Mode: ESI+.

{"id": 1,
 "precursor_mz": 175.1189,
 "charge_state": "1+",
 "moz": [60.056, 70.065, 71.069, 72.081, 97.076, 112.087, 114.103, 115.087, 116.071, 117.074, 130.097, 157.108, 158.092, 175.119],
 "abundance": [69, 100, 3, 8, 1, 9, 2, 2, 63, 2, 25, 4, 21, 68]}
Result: [M+H]+ of Arginine (C6H14N4O2); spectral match. N=C(N)NCCCC(N)C(=O)O. Belongs to Organic acids and derivatives > Carboxylic acids and derivatives. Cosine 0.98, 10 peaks. RT 14 s.
Peak formulas, by exact mass: m/z 175.119 C6H15N4O2+ (precursor) | m/z 158.092 C6H12N3O2+ (loss of NH3) | m/z 157.108 C6H13N4O+ (loss of H2O) | m/z 130.097 C5H12N3O+ (loss of CH3NO) | m/z 116.071 C5H10NO2+ from *CCCC(N)C(=O)O | m/z 115.087 C5H11N2O+ (loss of CH4N2O) | m/z 114.103 C5H12N3+ (loss of CH3NO2) | m/z 112.087 C5H10N3+ (loss of CH5NO2) | m/z 72.081 C4H10N+ | m/z 70.065 C4H8N+

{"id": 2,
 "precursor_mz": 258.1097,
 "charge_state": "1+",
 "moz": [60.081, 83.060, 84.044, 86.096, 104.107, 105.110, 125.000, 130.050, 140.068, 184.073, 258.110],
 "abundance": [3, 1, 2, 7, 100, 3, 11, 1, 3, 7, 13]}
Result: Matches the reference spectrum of Glycero-3-phosphocholine. Formula C8H21NO6P, ion [M]+, structure C[N+](C)(C)CCOP(=O)(O)OCC(O)CO. (Glycerophospholipids). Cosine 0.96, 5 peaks. RT 15 s.
Peak formulas, by exact mass: m/z 258.110 C8H21NO6P+ (precursor) | m/z 184.073 C5H15NO4P+ (loss of C3H6O2) | m/z 125.000 C2H6O4P+ | m/z 104.107 C5H14NO+ | m/z 86.096 C5H12N+ | m/z 60.081 C3H10N+

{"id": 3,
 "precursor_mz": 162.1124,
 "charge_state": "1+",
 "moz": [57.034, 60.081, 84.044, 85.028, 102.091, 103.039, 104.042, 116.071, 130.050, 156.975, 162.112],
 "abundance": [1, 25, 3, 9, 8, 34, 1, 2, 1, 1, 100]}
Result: The ion is C7H16NO3+. RT 16 s.
Peak formulas, by exact mass: m/z 162.112 C7H16NO3+ (precursor) | m/z 116.071 C5H10NO2+ (loss of C2H6O) | m/z 103.039 C4H7O3+ (loss of C3H9N) | m/z 102.091 C5H12NO+ (loss of C2H4O2) | m/z 85.028 C4H5O2+ (loss of C3H11NO) | m/z 84.044 C4H6NO+ (loss of C3H10O2) | m/z 60.081 C3H10N+

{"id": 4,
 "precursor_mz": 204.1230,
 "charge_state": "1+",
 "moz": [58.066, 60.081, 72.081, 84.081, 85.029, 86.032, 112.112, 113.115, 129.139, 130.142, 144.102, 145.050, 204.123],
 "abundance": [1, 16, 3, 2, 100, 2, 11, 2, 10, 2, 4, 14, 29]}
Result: [M]+, C9H18NO4, CC(=O)OC(CC(=O)O)C[N+](C)(C)C, Acetylcarnitine [level 2]. Class: Lipids and lipid-like molecules > Fatty Acyls. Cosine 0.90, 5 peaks. RT 16 s.
Peak formulas, by exact mass: m/z 204.123 C9H18NO4+ (precursor) | m/z 145.050 C6H9O4+ from *CC(CC(=O)O)OC(C)=O | m/z 144.102 C7H14NO2+ (loss of C2H4O2) | m/z 85.029 C4H5O2+ acylcarnitine marker | m/z 60.081 C3H10N+ protonated trimethylamine

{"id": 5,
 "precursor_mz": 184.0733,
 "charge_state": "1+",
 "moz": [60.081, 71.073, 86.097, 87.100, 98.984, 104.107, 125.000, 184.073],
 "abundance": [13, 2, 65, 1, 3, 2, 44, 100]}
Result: The ion is C5H15NO4P+. RT 16 s.
Peak formulas, by exact mass: m/z 184.073 C5H15NO4P+ (precursor) | m/z 125.000 C2H6O4P+ (loss of C3H9N) | m/z 98.984 H4O4P+ (loss of C5H11N) | m/z 86.097 C5H12N+ (loss of H3PO4) | m/z 60.081 C3H10N+
Structure candidates for C5H14NO4P [M]+, most likely first: 48% Phosphocholine, C[N+](C)(C)CCOP(=O)([O-])O | 52% something else

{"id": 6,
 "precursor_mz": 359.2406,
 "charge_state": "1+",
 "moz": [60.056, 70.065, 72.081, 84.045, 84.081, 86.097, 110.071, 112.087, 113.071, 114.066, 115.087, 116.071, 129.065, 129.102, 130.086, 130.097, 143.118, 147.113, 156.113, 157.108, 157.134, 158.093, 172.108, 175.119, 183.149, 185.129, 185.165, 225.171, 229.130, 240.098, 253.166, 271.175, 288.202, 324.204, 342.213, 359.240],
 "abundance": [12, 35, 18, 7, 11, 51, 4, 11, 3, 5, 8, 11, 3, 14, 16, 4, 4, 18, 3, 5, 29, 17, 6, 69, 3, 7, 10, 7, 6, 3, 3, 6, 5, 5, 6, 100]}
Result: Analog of leucylisoleucylarginine (CCC(C)C(NC(=O)C(N)CC(C)C)C(=O)NC(CCCN=C(N)N)C(=O)O); mass difference -42.0470, -C3H6. Likely C15H30N6O4, observed as [M+H]+. The link is tentative. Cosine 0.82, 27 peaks. RT 21 s.
Peak formulas, by exact mass: m/z 359.240 C15H31N6O4+ (precursor) | m/z 342.213 C15H28N5O4+ (loss of NH3) | m/z 324.204 C15H26N5O3+ (loss of H2O + NH3) | m/z 288.202 C12H26N5O3+ (loss of C3H5NO) | m/z 229.130 C9H17N4O3+ | m/z 185.129 C9H17N2O2+ | m/z 175.119 C6H15N4O2+ | m/z 158.093 C6H12N3O2+ | m/z 157.134 C8H17N2O+ | m/z 157.108 C6H13N4O+ | m/z 156.113 C7H14N3O+ | m/z 147.113 C6H15N2O2+ | m/z 130.097 C5H12N3O+ | m/z 130.086 C6H12NO2+ | m/z 129.102 C6H13N2O+ | m/z 116.071 C5H10NO2+ | m/z 115.087 C5H11N2O+ | m/z 114.066 C4H8N3O+ | m/z 112.087 C5H10N3+ | m/z 110.071 C5H8N3+ | m/z 86.097 C5H12N+ | m/z 84.081 C5H10N+ | m/z 84.045 C4H6NO+ | m/z 72.081 C4H10N+ | m/z 70.065 C4H8N+

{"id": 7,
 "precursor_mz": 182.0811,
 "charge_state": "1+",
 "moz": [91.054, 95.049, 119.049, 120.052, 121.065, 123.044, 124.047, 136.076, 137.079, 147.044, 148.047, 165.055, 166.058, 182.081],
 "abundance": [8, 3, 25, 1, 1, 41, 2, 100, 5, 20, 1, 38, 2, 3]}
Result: Tyrosine, C9H11NO3, [M+H]+, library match (level 2). SMILES NC(Cc1ccc(O)cc1)C(=O)O. Class: Organic acids and derivatives > Carboxylic acids and derivatives. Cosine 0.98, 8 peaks. RT 21 s.
Peak formulas, by exact mass: m/z 182.081 C9H12NO3+ (precursor) | m/z 165.055 C9H9O3+ (loss of NH3) | m/z 147.044 C9H7O2+ (loss of H2O + NH3) | m/z 136.076 C8H10NO+ (loss of CH2O2) | m/z 123.044 C7H7O2+ (loss of C2H5NO) | m/z 121.065 C8H9O+ (loss of CH3NO2) | m/z 119.049 C8H7O+ (loss of CH5NO2) | m/z 95.049 C6H7O+ (loss of C3H5NO2) | m/z 91.054 C7H7+ (loss of C2H5NO3)

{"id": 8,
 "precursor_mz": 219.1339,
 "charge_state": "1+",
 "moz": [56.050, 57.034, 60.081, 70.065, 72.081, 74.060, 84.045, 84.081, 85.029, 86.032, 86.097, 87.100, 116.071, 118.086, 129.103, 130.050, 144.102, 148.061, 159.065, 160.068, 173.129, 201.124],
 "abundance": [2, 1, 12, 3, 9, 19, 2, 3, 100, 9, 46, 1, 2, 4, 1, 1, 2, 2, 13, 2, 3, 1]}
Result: Ion C9H19N2O4+, likely [M+H]+ of C9H18N2O4; structure open. Class: Carboxylic acids and derivatives. RT 21 s.
Peak formulas, by exact mass: m/z 159.065 C7H11O4+ (loss of C2H8N2) | m/z 86.097 C5H12N+ | m/z 85.029 C4H5O2+ | m/z 74.060 C3H8NO+ | m/z 72.081 C4H10N+ | m/z 60.081 C3H10N+

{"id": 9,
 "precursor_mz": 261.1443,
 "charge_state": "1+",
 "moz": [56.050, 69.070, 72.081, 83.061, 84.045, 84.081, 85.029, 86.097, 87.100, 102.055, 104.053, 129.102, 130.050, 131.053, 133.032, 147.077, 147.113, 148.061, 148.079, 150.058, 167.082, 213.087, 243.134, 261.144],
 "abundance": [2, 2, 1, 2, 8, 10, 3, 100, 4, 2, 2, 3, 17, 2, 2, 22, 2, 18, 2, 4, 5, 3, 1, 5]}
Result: Tentative: Leu-Glu (C11H20N2O5, [M+H]+), C(=O)(O)C(CCC(=O)O)NC(=O)C(N)CC(C)C, or a close isomer. Class: Carboxylic acids and derivatives. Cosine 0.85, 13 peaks. RT 23 s.
Peak formulas, by exact mass: m/z 261.144 C11H21N2O5+ (precursor) | m/z 243.134 C11H19N2O4+ (loss of H2O) | m/z 148.061 C5H10NO4+ | m/z 147.113 C6H15N2O2+ | m/z 147.077 C5H11N2O3+ | m/z 130.050 C5H8NO3+ | m/z 129.102 C6H13N2O+ | m/z 102.055 C4H8NO2+ | m/z 86.097 C5H12N+ | m/z 85.029 C4H5O2+ | m/z 84.081 C5H10N+ | m/z 84.045 C4H6NO+ | m/z 72.081 C4H10N+ | m/z 69.070 C5H9+

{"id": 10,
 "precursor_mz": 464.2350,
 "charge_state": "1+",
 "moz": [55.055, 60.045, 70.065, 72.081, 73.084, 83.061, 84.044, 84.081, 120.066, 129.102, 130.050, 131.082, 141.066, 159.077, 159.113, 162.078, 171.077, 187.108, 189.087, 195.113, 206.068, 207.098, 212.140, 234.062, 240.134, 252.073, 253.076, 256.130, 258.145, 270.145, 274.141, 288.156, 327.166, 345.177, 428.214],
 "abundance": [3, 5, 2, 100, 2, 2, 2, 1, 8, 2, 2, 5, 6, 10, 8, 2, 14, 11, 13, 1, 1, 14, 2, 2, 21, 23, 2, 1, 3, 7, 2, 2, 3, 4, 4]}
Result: Ion C18H34N5O9+, likely [M+H]+ of C18H33N5O9; structure open. Class: Polypeptides. RT 25 s.
Peak formulas, by exact mass: m/z 428.214 C18H30N5O7+ (loss of 2 H2O) | m/z 345.177 C14H25N4O6+ | m/z 270.145 C12H20N3O4+ | m/z 252.073 C9H10N5O4+ | m/z 240.134 C11H18N3O3+ | m/z 207.098 C7H15N2O5+ | m/z 189.087 C7H13N2O4+ | m/z 187.108 C8H15N2O3+ | m/z 171.077 C7H11N2O3+ | m/z 159.113 C7H15N2O2+ | m/z 159.077 C6H11N2O3+ | m/z 141.066 C6H9N2O2+ | m/z 131.082 C5H11N2O2+ | m/z 120.066 C4H10NO3+ | m/z 72.081 C4H10N+ | m/z 60.045 C2H6NO+
Structure candidates for C18H33N5O9 [M+H]+, most likely first: 12% CC(N)C(=O)NC(CO)C(=O)NC(C(=O)NC(CO)C(=O)NC(C(=O)O)C(C)O)C(C)C (in silico) | 88% something else

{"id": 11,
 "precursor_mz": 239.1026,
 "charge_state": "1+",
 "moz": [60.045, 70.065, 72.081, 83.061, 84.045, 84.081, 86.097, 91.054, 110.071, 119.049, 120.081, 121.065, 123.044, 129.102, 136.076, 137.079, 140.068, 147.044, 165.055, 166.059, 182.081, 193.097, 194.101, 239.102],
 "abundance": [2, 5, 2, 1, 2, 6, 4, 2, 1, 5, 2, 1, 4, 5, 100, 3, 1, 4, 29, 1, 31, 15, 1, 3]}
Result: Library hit: Gly-Tyr; C11H14N2O4; [M+H]+; NCC(=O)NC(Cc1ccc(O)cc1)C(=O)O. (Organic acids and derivatives / Carboxylic acids and derivatives). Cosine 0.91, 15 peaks. RT 25 s.
Peak formulas, by exact mass: m/z 239.102 C11H15N2O4+ (precursor) | m/z 193.097 C10H13N2O2+ (loss of CH2O2) | m/z 182.081 C9H12NO3+ from *NC(Cc1ccc(O)cc1)C(=O)O | m/z 165.055 C9H9O3+ from *C(Cc1ccc(O)cc1)C(=O)O | m/z 147.044 C9H7O2+ (loss of C2H8N2O2) | m/z 136.076 C8H10NO+ tyrosine immonium | m/z 123.044 C7H7O2+ | m/z 121.065 C8H9O+ | m/z 120.081 C8H10N+ phenylalanine immonium | m/z 119.049 C8H7O+ | m/z 91.054 C7H7+ benzyl/tropylium | m/z 86.097 C5H12N+ | m/z 84.081 C5H10N+ | m/z 72.081 C4H10N+ | m/z 70.065 C4H8N+

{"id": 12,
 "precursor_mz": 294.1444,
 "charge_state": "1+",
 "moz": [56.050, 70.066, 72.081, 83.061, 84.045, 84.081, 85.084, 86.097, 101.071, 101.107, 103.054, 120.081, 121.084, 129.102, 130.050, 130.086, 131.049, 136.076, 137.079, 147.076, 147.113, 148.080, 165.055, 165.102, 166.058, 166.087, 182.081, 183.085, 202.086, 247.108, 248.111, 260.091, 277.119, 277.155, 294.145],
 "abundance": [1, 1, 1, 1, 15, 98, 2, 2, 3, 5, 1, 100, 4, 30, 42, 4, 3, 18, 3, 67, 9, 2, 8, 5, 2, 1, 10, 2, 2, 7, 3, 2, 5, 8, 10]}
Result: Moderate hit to Phe-Gln, NC(=O)CCC(NC(=O)C(N)Cc1ccccc1)C(=O)O; C14H19N3O4 as [M+H]+. The formula is firmer than the structure. Compound class: Carboxylic acids and derivatives. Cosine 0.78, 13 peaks. RT 25 s.
Peak formulas, by exact mass: m/z 294.145 C14H20N3O4+ (precursor) | m/z 277.119 C14H17N2O4+ (loss of NH3) | m/z 165.102 C9H13N2O+ | m/z 147.113 C6H15N2O2+ | m/z 147.076 C5H11N2O3+ | m/z 131.049 C9H7O+ | m/z 130.086 C6H12NO2+ | m/z 130.050 C5H8NO3+ | m/z 129.102 C6H13N2O+ | m/z 120.081 C8H10N+ | m/z 101.107 C5H13N2+ | m/z 101.071 C4H9N2O+ | m/z 86.097 C5H12N+ | m/z 84.081 C5H10N+ | m/z 84.045 C4H6NO+

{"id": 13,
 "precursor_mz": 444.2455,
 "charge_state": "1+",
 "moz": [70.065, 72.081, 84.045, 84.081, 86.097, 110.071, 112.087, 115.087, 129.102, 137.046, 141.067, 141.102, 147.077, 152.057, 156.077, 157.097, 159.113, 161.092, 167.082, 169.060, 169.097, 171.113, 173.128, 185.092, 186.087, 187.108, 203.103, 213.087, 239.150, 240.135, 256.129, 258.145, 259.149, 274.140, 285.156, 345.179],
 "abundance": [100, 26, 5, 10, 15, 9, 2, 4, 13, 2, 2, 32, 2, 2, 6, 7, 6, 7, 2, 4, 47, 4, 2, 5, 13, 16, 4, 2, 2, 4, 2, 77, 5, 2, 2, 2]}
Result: Ion C19H34N5O7+, likely [M+H]+ of C19H33N5O7; structure open. Class: Polypeptides. RT 28 s.
Peak formulas, by exact mass: m/z 258.145 C11H20N3O4+ | m/z 240.135 C11H18N3O3+ | m/z 187.108 C8H15N2O3+ | m/z 186.087 C7H12N3O3+ | m/z 185.092 C8H13N2O3+ | m/z 171.113 C8H15N2O2+ | m/z 169.097 C8H13N2O2+ | m/z 161.092 C6H13N2O3+ | m/z 159.113 C7H15N2O2+ | m/z 157.097 C7H13N2O2+ | m/z 156.077 C6H10N3O2+ | m/z 141.102 C7H13N2O+ | m/z 129.102 C6H13N2O+ | m/z 115.087 C5H11N2O+ | m/z 110.071 C5H8N3+ | m/z 86.097 C5H12N+ | m/z 84.081 C5H10N+ | m/z 84.045 C4H6NO+ | m/z 72.081 C4H10N+ | m/z 70.065 C4H8N+
Structure candidates for C19H33N5O7 [M+H]+, most likely first: 13% CC(NC(=O)C(C)NC(=O)C1CCCN1C(=O)C(CO)NC(=O)C(N)C(C)C)C(=O)O (in silico) | 87% something else

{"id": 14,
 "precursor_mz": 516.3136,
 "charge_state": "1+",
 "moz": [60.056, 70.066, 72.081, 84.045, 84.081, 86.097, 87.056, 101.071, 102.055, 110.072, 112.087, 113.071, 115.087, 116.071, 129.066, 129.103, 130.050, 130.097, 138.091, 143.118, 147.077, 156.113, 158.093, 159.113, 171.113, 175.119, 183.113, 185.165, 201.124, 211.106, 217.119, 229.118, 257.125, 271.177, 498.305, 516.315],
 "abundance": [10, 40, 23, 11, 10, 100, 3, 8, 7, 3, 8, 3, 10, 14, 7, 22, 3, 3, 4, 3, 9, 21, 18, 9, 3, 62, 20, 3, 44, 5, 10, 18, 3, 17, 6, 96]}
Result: Ion C22H42N7O7+, likely [M+H]+ of C22H41N7O7; structure open. Class: Polypeptides. RT 29 s.
Peak formulas, by exact mass: m/z 516.315 C22H42N7O7+ (precursor) | m/z 498.305 C22H40N7O6+ (loss of H2O) | m/z 271.177 C12H23N4O3+ | m/z 229.118 C10H17N2O4+ | m/z 201.124 C9H17N2O3+ | m/z 183.113 C9H15N2O2+ | m/z 175.119 C6H15N4O2+ | m/z 159.113 C7H15N2O2+ | m/z 158.093 C6H12N3O2+ | m/z 156.113 C7H14N3O+ | m/z 147.077 C5H11N2O3+ | m/z 129.103 C6H13N2O+ | m/z 129.066 C5H9N2O2+ | m/z 116.071 C5H10NO2+ | m/z 115.087 C5H11N2O+ | m/z 112.087 C5H10N3+ | m/z 102.055 C4H8NO2+ | m/z 101.071 C4H9N2O+ | m/z 86.097 C5H12N+ | m/z 84.081 C5H10N+ | m/z 84.045 C4H6NO+ | m/z 72.081 C4H10N+ | m/z 70.066 C4H8N+
Structure candidates for C22H41N7O7 [M+H]+, most likely first: 13% CCC(C)C(NC(=O)C(NC(=O)C(N)CCC(=O)O)C(C)C)C(=O)NC(CCCNC(=N)N)C(=O)O (in silico) | 87% something else

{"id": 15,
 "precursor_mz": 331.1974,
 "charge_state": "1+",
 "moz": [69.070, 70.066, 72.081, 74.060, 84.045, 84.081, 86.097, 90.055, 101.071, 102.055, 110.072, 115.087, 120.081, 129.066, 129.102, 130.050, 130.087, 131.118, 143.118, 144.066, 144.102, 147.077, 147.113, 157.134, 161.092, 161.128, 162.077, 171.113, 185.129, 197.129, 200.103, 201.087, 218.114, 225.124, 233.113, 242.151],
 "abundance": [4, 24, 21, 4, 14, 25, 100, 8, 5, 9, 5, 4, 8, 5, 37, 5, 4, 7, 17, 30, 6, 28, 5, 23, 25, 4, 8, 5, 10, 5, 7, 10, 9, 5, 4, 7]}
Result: Ion C14H27N4O5+, likely [M+H]+ of C14H26N4O5; structure open. RT 30 s.
Peak formulas, by exact mass: m/z 242.151 C11H20N3O3+ (loss of C3H7NO2) | m/z 225.124 C11H17N2O3+ | m/z 218.114 C8H16N3O4+ | m/z 201.087 C8H13N2O4+ | m/z 200.103 C8H14N3O3+ | m/z 197.129 C10H17N2O2+ | m/z 185.129 C9H17N2O2+ | m/z 171.113 C8H15N2O2+ | m/z 162.077 C6H12NO4+ | m/z 161.128 C7H17N2O2+ | m/z 161.092 C6H13N2O3+ | m/z 157.134 C8H17N2O+ | m/z 147.113 C6H15N2O2+ | m/z 147.077 C5H11N2O3+ | m/z 144.102 C7H14NO2+ | m/z 144.066 C6H10NO3+ | m/z 143.118 C7H15N2O+ | m/z 131.118 C6H15N2O+ | m/z 130.050 C5H8NO3+ | m/z 129.102 C6H13N2O+ | m/z 129.066 C5H9N2O2+ | m/z 120.081 C8H10N+ | m/z 115.087 C5H11N2O+ | m/z 110.072 C5H8N3+ | m/z 102.055 C4H8NO2+ | m/z 101.071 C4H9N2O+ | m/z 90.055 C3H8NO2+ | m/z 86.097 C5H12N+ | m/z 84.081 C5H10N+ | m/z 84.045 C4H6NO+ | m/z 74.060 C3H8NO+ | m/z 72.081 C4H10N+ | m/z 70.066 C4H8N+

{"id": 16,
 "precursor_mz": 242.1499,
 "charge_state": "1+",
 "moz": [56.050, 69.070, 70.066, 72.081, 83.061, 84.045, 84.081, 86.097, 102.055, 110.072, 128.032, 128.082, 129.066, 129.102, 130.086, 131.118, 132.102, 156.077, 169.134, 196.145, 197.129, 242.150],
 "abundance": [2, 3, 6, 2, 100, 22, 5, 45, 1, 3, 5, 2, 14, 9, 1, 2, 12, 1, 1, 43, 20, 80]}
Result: The ion is C11H20N3O3+. Class: Carboxylic acids and derivatives. RT 30 s.
Peak formulas, by exact mass: m/z 242.150 C11H20N3O3+ (precursor) | m/z 197.129 C10H17N2O2+ (loss of CH3NO) | m/z 196.145 C10H18N3O+ (loss of CH2O2) | m/z 132.102 C6H14NO2+ | m/z 129.102 C6H13N2O+ | m/z 129.066 C5H9N2O2+ | m/z 86.097 C5H12N+ | m/z 84.081 C5H10N+ | m/z 84.045 C4H6NO+ | m/z 83.061 C4H7N2+ | m/z 70.066 C4H8N+

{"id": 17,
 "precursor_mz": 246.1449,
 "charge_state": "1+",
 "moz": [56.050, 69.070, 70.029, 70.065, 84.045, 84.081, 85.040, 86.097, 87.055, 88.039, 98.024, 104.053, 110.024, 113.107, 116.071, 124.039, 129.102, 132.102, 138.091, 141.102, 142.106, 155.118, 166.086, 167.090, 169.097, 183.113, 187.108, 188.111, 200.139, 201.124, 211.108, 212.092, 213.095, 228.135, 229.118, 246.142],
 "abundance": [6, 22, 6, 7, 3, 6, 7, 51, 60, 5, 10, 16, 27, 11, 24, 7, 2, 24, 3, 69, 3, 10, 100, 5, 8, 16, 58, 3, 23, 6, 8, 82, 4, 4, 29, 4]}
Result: Ion C10H20N3O4+, likely [M+H]+ of C10H19N3O4; structure open. Class: Carboxylic acids and derivatives. RT 31 s.
Peak formulas, by exact mass: m/z 246.142 C10H20N3O4+ (precursor) | m/z 229.118 C10H17N2O4+ (loss of NH3) | m/z 211.108 C10H15N2O3+ (loss of H2O + NH3) | m/z 201.124 C9H17N2O3+ (loss of CH3NO) | m/z 200.139 C9H18N3O2+ (loss of CH2O2) | m/z 187.108 C8H15N2O3+ (loss of C2H5NO) | m/z 183.113 C9H15N2O2+ (loss of CH5NO2) | m/z 169.097 C8H13N2O2+ (loss of C2H7NO2) | m/z 166.086 C9H12NO2+ (loss of CH8N2O2) | m/z 155.118 C8H15N2O+ (loss of C2H5NO3) | m/z 141.102 C7H13N2O+ | m/z 132.102 C6H14NO2+ | m/z 124.039 C6H6NO2+ | m/z 116.071 C5H10NO2+ | m/z 113.107 C6H13N2+ | m/z 110.024 C5H4NO2+ | m/z 98.024 C4H4NO2+ | m/z 88.039 C3H6NO2+ | m/z 87.055 C3H7N2O+ | m/z 86.097 C5H12N+ | m/z 85.040 C3H5N2O+ | m/z 84.081 C5H10N+ | m/z 70.065 C4H8N+ | m/z 70.029 C3H4NO+ | m/z 69.070 C5H9+ | m/z 56.050 C3H6N+
Structure candidates for C10H19N3O4 [M+H]+, most likely first: 18% Asparaginyl-Isoleucine, CCC(C)C(NC(=O)C(N)CC(N)=O)C(=O)O | 4% Asn-Leu, CC(C)CC(NC(=O)C(N)CC(N)=O)C(=O)O | 78% something else

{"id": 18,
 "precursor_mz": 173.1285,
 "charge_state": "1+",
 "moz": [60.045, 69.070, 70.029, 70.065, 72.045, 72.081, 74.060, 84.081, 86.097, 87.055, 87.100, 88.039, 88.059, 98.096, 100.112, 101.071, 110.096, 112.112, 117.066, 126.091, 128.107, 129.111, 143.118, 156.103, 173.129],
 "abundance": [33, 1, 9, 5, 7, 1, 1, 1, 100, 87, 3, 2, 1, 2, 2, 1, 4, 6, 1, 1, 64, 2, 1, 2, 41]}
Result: The ion is C8H17N2O2+. Class: Carboxylic acids and derivatives. RT 31 s.
Peak formulas, by exact mass: m/z 173.129 C8H17N2O2+ (precursor) | m/z 128.107 C7H14NO+ (loss of CH3NO) | m/z 112.112 C7H14N+ (loss of CH3NO2) | m/z 87.055 C3H7N2O+ (loss of C5H10O) | m/z 86.097 C5H12N+ (loss of C3H5NO2) | m/z 72.045 C3H6NO+ | m/z 70.065 C4H8N+ | m/z 70.029 C3H4NO+ | m/z 60.045 C2H6NO+

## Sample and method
Organism: Mus musculus
Acquired on: Q Exactive
Material: stomach
Extract: methanol-water (1:1)
Method: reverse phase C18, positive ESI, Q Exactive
Project: ABX 3D Mouse Plates 1-16
Tags: 3DMouse
MassIVE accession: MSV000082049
